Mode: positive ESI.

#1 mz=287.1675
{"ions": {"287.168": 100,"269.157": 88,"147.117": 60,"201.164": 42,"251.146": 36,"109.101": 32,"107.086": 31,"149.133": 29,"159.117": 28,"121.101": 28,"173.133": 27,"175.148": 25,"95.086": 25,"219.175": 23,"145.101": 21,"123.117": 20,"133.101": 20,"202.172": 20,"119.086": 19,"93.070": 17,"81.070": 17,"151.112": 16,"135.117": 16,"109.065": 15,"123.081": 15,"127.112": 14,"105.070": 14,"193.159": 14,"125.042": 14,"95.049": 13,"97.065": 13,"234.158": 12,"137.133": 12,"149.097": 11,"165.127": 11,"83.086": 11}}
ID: Precursor ion composition C15H27O3S+; no structure assigned. Elutes at 6.9 min.
Peaks: 287.168 C15H27O3S+ (precursor); 269.157 C15H25O2S+ (loss of H2O); 251.146 C15H23OS+ (loss of 2 H2O); 219.175 C15H23O+ (loss of H4O2S); 202.172 C15H22+•; 201.164 C15H21+ (loss of H6O3S); 193.159 C13H21O+ (loss of C2H6O2S); 175.148 C13H19+; 173.133 C13H17+; 165.127 C11H17O+; 159.117 C12H15+; 151.112 C10H15O+; 149.133 C11H17+; 149.097 C10H13O+; 147.117 C11H15+; 145.101 C11H13+; 137.133 C10H17+; 135.117 C10H15+; 133.101 C10H13+; 127.112 C8H15O+; 125.042 C7H9S+; 123.117 C9H15+; 123.081 C8H11O+; 121.101 C9H13+; 119.086 C9H11+; 109.101 C8H13+; 109.065 C7H9O+; 107.086 C8H11+; 105.070 C8H9+; 97.065 C6H9O+; 95.086 C7H11+; 95.049 C6H7O+; 93.070 C7H9+; 83.086 C6H11+; 81.070 C6H9+

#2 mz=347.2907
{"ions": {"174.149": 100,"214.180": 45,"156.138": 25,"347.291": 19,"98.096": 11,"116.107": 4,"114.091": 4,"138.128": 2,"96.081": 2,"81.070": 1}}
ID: Ion formula C18H39N2O4+; adduct and structure open. Estimated probability 0.92. Elutes at 6.9 min.
Peaks: 347.291 C18H39N2O4+ (precursor); 214.180 C12H24NO2+; 174.149 C9H20NO2+; 156.138 C9H18NO+; 116.107 C6H14NO+; 98.096 C6H12N+

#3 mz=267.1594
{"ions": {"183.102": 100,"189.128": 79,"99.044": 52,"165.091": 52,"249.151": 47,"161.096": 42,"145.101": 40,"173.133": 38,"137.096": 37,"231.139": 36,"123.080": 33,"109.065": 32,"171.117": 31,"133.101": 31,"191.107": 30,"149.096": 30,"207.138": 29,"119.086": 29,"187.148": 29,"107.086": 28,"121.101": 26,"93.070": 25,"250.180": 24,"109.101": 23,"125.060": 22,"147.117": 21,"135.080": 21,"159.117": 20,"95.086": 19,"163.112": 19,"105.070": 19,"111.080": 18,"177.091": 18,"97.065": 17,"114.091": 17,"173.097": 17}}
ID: Ion formula C15H23O4+; adduct and structure open. Estimated probability 1.00. Elutes at 6.9 min.
Peaks: 231.139 C15H19O2+ (loss of 2 H2O); 207.138 C13H19O2+ (loss of C2H4O2); 191.107 C12H15O2+ (loss of C3H8O2); 189.128 C13H17O+ (loss of C2H6O3); 187.148 C14H19+ (loss of CH4O4); 183.102 C10H15O3+ (loss of C5H8O); 177.091 C11H13O2+ (loss of C4H10O2); 173.133 C13H17+ (loss of C2H6O4); 173.097 C12H13O+ (loss of C3H10O3); 171.117 C13H15+ (loss of C2H8O4); 165.091 C10H13O2+; 163.112 C11H15O+; 161.096 C11H13O+; 159.117 C12H15+; 149.096 C10H13O+; 147.117 C11H15+; 145.101 C11H13+; 137.096 C9H13O+; 135.080 C9H11O+; 133.101 C10H13+; 125.060 C7H9O2+; 123.080 C8H11O+; 121.101 C9H13+; 119.086 C9H11+; 111.080 C7H11O+; 109.101 C8H13+; 109.065 C7H9O+; 107.086 C8H11+; 105.070 C8H9+; 99.044 C5H7O2+; 97.065 C6H9O+; 95.086 C7H11+; 93.070 C7H9+
Ranked candidates: Dihydroartemisinin, CC1CCC2C(C)C(O)OC3OC4(C)CCC1C32OO4 as [M+H-H2O]+: 5%; CC1=COC2OC3(C)CCC4C(C)CCC1C24OO3 as [M+H]+: 5%; not listed: 90%

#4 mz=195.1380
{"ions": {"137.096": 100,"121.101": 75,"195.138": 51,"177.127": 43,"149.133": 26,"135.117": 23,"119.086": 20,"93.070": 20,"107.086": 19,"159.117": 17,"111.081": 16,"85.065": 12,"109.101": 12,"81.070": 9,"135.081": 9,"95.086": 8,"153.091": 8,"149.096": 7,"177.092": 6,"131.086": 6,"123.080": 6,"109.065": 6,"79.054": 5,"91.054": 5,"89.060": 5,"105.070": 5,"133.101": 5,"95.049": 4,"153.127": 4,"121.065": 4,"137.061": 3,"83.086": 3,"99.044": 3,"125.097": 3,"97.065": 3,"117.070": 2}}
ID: Ion formula C12H19O2+; adduct and structure open. Estimated probability 1.00. Elutes at 6.9 min.
Peaks: 195.138 C12H19O2+ (precursor); 177.127 C12H17O+ (loss of H2O); 159.117 C12H15+ (loss of 2 H2O); 153.127 C10H17O+ (loss of C2H2O); 153.091 C9H13O2+ (loss of C3H6); 149.133 C11H17+ (loss of CH2O2); 149.096 C10H13O+ (loss of C2H6O); 137.096 C9H13O+ (loss of C3H6O); 135.117 C10H15+ (loss of C2H4O2); 135.081 C9H11O+ (loss of C3H8O); 133.101 C10H13+ (loss of C2H6O2); 131.086 C10H11+ (loss of C2H8O2); 123.080 C8H11O+ (loss of C4H8O); 121.101 C9H13+ (loss of C3H6O2); 119.086 C9H11+ (loss of C3H8O2); 111.081 C7H11O+ (loss of C5H8O); 109.101 C8H13+ (loss of C4H6O2); 109.065 C7H9O+ (loss of C5H10O); 107.086 C8H11+ (loss of C4H8O2); 105.070 C8H9+ (loss of C4H10O2); 95.086 C7H11+; 95.049 C6H7O+; 93.070 C7H9+; 91.054 C7H7+; 85.065 C5H9O+; 81.070 C6H9+; 79.054 C6H7+

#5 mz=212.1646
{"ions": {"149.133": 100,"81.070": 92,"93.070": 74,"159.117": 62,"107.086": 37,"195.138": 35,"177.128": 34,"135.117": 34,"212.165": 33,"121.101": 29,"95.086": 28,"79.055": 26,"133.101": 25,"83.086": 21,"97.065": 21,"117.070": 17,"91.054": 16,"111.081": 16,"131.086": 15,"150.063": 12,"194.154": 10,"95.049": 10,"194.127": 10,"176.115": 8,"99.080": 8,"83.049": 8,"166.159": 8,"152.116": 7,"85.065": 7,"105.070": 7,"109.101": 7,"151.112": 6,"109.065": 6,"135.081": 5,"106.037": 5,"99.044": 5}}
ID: Ion formula C12H22NO2+; adduct and structure open. Estimated probability 1.00. Elutes at 6.9 min.
Peaks: 212.165 C12H22NO2+ (precursor); 195.138 C12H19O2+ (loss of NH3); 194.154 C12H20NO+ (loss of H2O); 177.128 C12H17O+ (loss of H2O + NH3); 166.159 C11H20N+ (loss of CH2O2); 159.117 C12H15+ (loss of 2 H2O + NH3); 151.112 C10H15O+ (loss of C2H7NO); 149.133 C11H17+ (loss of CH5NO2); 135.117 C10H15+ (loss of C2H7NO2); 135.081 C9H11O+ (loss of C3H11NO); 133.101 C10H13+ (loss of C2H9NO2); 131.086 C10H11+ (loss of C2H11NO2); 121.101 C9H13+ (loss of C3H9NO2); 117.070 C9H9+ (loss of C3H13NO2); 111.081 C7H11O+; 109.101 C8H13+; 109.065 C7H9O+; 107.086 C8H11+; 105.070 C8H9+; 99.080 C6H11O+; 99.044 C5H7O2+; 97.065 C6H9O+; 95.086 C7H11+; 95.049 C6H7O+; 93.070 C7H9+; 91.054 C7H7+; 85.065 C5H9O+; 83.086 C6H11+; 83.049 C5H7O+; 81.070 C6H9+; 79.055 C6H7+

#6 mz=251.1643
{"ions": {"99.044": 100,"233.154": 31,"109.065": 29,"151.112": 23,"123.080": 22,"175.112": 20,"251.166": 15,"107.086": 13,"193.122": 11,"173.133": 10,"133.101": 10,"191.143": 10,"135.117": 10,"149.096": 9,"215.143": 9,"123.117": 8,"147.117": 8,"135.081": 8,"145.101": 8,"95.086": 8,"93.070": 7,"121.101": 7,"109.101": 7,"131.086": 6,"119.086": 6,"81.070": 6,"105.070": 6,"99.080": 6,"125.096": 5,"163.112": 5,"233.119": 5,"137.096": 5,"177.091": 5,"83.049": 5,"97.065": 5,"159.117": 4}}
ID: Ion formula C15H23O3+; adduct and structure open. Estimated probability 1.00. Elutes at 6.9 min.
Peaks: 251.166 C15H23O3+ (precursor); 233.154 C15H21O2+ (loss of H2O); 215.143 C15H19O+ (loss of 2 H2O); 193.122 C12H17O2+ (loss of C3H6O); 191.143 C13H19O+ (loss of C2H4O2); 177.091 C11H13O2+ (loss of C4H10O); 175.112 C12H15O+ (loss of C3H8O2); 173.133 C13H17+ (loss of C2H6O3); 163.112 C11H15O+ (loss of C4H8O2); 159.117 C12H15+ (loss of C3H8O3); 151.112 C10H15O+; 149.096 C10H13O+; 147.117 C11H15+; 145.101 C11H13+; 137.096 C9H13O+; 135.117 C10H15+; 135.081 C9H11O+; 133.101 C10H13+; 131.086 C10H11+; 125.096 C8H13O+; 123.117 C9H15+; 123.080 C8H11O+; 121.101 C9H13+; 119.086 C9H11+; 109.101 C8H13+; 109.065 C7H9O+; 107.086 C8H11+; 105.070 C8H9+; 99.080 C6H11O+; 99.044 C5H7O2+; 97.065 C6H9O+; 95.086 C7H11+; 93.070 C7H9+; 83.049 C5H7O+; 81.070 C6H9+

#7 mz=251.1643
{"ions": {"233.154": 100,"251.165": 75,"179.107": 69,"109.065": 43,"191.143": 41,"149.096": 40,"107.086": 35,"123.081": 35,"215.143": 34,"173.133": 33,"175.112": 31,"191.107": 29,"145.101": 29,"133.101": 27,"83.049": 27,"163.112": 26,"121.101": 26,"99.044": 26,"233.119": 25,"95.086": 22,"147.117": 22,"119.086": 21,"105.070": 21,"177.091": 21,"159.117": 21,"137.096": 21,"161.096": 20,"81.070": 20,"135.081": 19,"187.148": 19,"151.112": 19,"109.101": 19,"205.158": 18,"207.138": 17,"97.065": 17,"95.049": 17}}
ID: Ion formula C15H23O3+; adduct and structure open. Estimated probability 1.00. Elutes at 7.0 min.
Peaks: 251.165 C15H23O3+ (precursor); 233.154 C15H21O2+ (loss of H2O); 215.143 C15H19O+ (loss of 2 H2O); 207.138 C13H19O2+ (loss of C2H4O); 205.158 C14H21O+ (loss of CH2O2); 191.143 C13H19O+ (loss of C2H4O2); 191.107 C12H15O2+ (loss of C3H8O); 187.148 C14H19+ (loss of CH2O2 + H2O); 179.107 C11H15O2+ (loss of C4H8O); 177.091 C11H13O2+ (loss of C4H10O); 175.112 C12H15O+ (loss of C3H8O2); 173.133 C13H17+ (loss of C2H6O3); 163.112 C11H15O+ (loss of C4H8O2); 161.096 C11H13O+ (loss of C4H10O2); 159.117 C12H15+ (loss of C3H8O3); 151.112 C10H15O+; 149.096 C10H13O+; 147.117 C11H15+; 145.101 C11H13+; 137.096 C9H13O+; 135.081 C9H11O+; 133.101 C10H13+; 123.081 C8H11O+; 121.101 C9H13+; 119.086 C9H11+; 109.101 C8H13+; 109.065 C7H9O+; 107.086 C8H11+; 105.070 C8H9+; 99.044 C5H7O2+; 97.065 C6H9O+; 95.086 C7H11+; 95.049 C6H7O+; 83.049 C5H7O+; 81.070 C6H9+

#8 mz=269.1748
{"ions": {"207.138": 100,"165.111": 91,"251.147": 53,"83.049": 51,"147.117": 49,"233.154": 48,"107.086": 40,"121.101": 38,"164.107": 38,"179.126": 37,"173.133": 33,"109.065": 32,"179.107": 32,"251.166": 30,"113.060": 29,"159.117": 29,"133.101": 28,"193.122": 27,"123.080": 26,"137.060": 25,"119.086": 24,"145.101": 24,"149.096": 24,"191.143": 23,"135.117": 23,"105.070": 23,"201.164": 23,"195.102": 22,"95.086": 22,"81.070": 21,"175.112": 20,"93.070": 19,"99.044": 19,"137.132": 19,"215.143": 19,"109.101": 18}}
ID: Ion formula C15H25O4+; adduct and structure open. Estimated probability 1.00. Elutes at 7.0 min.
Peaks: 233.154 C15H21O2+ (loss of 2 H2O); 215.143 C15H19O+ (loss of 3 H2O); 207.138 C13H19O2+ (loss of C2H6O2); 195.102 C11H15O3+ (loss of C4H10O); 193.122 C12H17O2+ (loss of C3H8O2); 191.143 C13H19O+ (loss of C2H6O3); 179.107 C11H15O2+ (loss of C4H10O2); 175.112 C12H15O+ (loss of C3H10O3); 173.133 C13H17+ (loss of C2H8O4); 159.117 C12H15+; 149.096 C10H13O+; 147.117 C11H15+; 145.101 C11H13+; 137.132 C10H17+; 137.060 C8H9O2+; 135.117 C10H15+; 133.101 C10H13+; 123.080 C8H11O+; 121.101 C9H13+; 119.086 C9H11+; 113.060 C6H9O2+; 109.101 C8H13+; 109.065 C7H9O+; 107.086 C8H11+; 105.070 C8H9+; 99.044 C5H7O2+; 95.086 C7H11+; 93.070 C7H9+; 83.049 C5H7O+; 81.070 C6H9+

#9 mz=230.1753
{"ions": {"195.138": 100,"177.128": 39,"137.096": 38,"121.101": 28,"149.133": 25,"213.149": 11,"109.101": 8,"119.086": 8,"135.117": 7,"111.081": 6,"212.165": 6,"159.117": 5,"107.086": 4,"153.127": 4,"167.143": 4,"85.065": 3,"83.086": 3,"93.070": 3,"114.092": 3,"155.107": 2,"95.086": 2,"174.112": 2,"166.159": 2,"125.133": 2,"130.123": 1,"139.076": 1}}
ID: C12H24NO3+; most likely C12H20O3 as [M+NH4]+. No structure assigned. Estimated probability 0.97. Elutes at 6.9 min.
Peaks: 213.149 C12H21O3+ (loss of NH3); 212.165 C12H22NO2+ (loss of H2O); 195.138 C12H19O2+ (loss of H2O + NH3); 177.128 C12H17O+ (loss of 2 H2O + NH3); 159.117 C12H15+ (loss of H9NO3); 153.127 C10H17O+ (loss of C2H7NO2); 149.133 C11H17+ (loss of CH7NO3); 137.096 C9H13O+ (loss of C3H11NO2); 135.117 C10H15+ (loss of C2H9NO3); 121.101 C9H13+; 119.086 C9H11+; 111.081 C7H11O+; 109.101 C8H13+; 107.086 C8H11+

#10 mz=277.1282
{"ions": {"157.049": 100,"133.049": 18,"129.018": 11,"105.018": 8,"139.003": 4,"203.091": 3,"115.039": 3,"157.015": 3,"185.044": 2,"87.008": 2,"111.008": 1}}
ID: [M+H]+ of Triethyl citrate (C12H20O7); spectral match. CCOC(=O)CC(O)(CC(=O)OCC)C(=O)OCC. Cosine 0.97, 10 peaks. Elutes at 6.9 min.
Peaks: 203.091 C9H15O5+ (loss of C3H6O2); 157.049 C7H9O4+; 133.049 C5H9O4+; 129.018 C5H5O4+; 115.039 C5H7O3+; 111.008 C5H3O3+; 105.018 C3H5O4+; 87.008 C3H3O3+

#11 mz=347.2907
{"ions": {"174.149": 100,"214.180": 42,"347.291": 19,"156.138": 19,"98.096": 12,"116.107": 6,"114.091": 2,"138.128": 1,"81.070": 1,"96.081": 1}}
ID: Ion formula C18H39N2O4+; adduct and structure open. Estimated probability 0.92. Elutes at 7.0 min.
Peaks: 347.291 C18H39N2O4+ (precursor); 214.180 C12H24NO2+; 174.149 C9H20NO2+; 156.138 C9H18NO+; 116.107 C6H14NO+; 98.096 C6H12N+

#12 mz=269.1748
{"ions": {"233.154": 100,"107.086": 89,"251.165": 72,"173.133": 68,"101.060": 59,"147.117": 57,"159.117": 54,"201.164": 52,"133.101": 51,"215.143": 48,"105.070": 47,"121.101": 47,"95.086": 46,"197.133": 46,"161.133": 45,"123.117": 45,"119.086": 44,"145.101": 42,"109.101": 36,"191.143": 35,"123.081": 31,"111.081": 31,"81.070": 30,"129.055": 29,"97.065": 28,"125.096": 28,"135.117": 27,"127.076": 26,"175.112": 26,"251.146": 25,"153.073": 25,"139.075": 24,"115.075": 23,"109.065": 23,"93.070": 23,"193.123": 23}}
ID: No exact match. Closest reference: 5-hydroxyculmorin, CC1(C)C(O)CCC2(C)C3C(O)CC2(C)C(O)C31 ([M+H-H2O]+ 237.1849), shifted by +31.9898 (+O2). That gives C15H25O4+. Treat the relationship as a lead only. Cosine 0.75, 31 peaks. Elutes at 7.1 min.
Peaks: 251.165 C15H23O3+ (loss of H2O); 233.154 C15H21O2+ (loss of 2 H2O); 193.123 C12H17O2+ (loss of C3H8O2); 173.133 C13H17+ (loss of C2H8O4); 161.133 C12H17+; 159.117 C12H15+; 147.117 C11H15+; 145.101 C11H13+; 139.075 C8H11O2+; 135.117 C10H15+; 133.101 C10H13+; 129.055 C6H9O3+; 127.076 C7H11O2+; 125.096 C8H13O+; 123.117 C9H15+; 123.081 C8H11O+; 121.101 C9H13+; 119.086 C9H11+; 115.075 C6H11O2+; 111.081 C7H11O+; 109.101 C8H13+; 109.065 C7H9O+; 107.086 C8H11+; 105.070 C8H9+; 101.060 C5H9O2+; 97.065 C6H9O+; 95.086 C7H11+; 93.070 C7H9+; 81.070 C6H9+

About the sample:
Source given for the study: environmental samples
MS platform: Q Exactive
Preparation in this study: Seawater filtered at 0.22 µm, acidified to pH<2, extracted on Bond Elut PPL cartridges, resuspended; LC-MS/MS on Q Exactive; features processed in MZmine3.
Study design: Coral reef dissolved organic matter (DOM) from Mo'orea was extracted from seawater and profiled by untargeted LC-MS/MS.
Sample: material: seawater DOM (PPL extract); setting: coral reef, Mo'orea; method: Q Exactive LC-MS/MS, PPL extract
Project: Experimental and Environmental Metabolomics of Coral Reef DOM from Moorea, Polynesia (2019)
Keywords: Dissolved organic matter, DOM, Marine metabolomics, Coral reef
